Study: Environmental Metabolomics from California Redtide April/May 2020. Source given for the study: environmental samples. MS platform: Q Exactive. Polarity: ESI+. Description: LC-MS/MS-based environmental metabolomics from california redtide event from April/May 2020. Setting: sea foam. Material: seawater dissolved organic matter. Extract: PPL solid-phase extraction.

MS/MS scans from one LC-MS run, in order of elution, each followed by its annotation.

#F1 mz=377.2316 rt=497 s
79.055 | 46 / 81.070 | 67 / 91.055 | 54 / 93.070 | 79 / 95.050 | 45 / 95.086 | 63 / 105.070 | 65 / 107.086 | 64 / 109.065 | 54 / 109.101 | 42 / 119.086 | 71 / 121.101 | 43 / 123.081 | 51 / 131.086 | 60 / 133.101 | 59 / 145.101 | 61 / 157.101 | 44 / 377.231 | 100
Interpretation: C22H33O5+; most likely C22H32O5 as [M+H]+. No structure assigned.
Fragment ions: 79.055 = C6H7+ | 81.070 = C6H9+ | 91.055 = C7H7+ | 93.070 = C7H9+ | 95.050 = C6H7O+ | 95.086 = C7H11+ | 105.070 = C8H9+ | 107.086 = C8H11+ | 109.065 = C7H9O+ | 109.101 = C8H13+ | 119.086 = C9H11+ | 157.101 = C12H13+ | 377.231 = C22H33O5+ (precursor)

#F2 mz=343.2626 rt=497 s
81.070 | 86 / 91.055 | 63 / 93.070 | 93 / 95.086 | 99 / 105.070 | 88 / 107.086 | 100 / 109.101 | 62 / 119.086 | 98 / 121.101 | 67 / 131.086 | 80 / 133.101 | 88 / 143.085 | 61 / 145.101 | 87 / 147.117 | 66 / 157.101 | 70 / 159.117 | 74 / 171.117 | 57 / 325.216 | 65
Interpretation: Composition C23H35O2+; not identified further.
Fragment ions: 81.070 = C6H9+ | 91.055 = C7H7+ | 93.070 = C7H9+ | 95.086 = C7H11+ | 105.070 = C8H9+ | 107.086 = C8H11+ | 109.101 = C8H13+ | 119.086 = C9H11+ | 143.085 = C11H11+ | 157.101 = C12H13+ | 159.117 = C12H15+ | 171.117 = C13H15+

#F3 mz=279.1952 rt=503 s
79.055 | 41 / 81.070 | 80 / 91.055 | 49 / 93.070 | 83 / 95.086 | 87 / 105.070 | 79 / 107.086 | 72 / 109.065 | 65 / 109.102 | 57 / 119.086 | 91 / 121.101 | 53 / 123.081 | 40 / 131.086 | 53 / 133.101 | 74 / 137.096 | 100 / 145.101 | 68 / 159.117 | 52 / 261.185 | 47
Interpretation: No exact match. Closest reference: 8-[3-oxo-2-[(E)-pent-2-enyl]cyclopenten-1-yl]octanoic acid, CCC=CCC1=C(CCCCCCCC(=O)O)CCC1=O ([M+H]+ 293.2111), shifted by -14.0157 (-CH2). 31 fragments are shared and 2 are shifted. Likely C17H26O3, observed as [M+H]+. The scaffold is a hypothesis.
Fragment ions: 79.055 = C6H7+ | 81.070 = C6H9+ | 91.055 = C7H7+ | 93.070 = C7H9+ | 95.086 = C7H11+ | 105.070 = C8H9+ | 107.086 = C8H11+ | 109.065 = C7H9O+ | 109.102 = C8H13+ | 119.086 = C9H11+ | 137.096 = C9H13O+ | 159.117 = C12H15+ | 261.185 = C17H25O2+
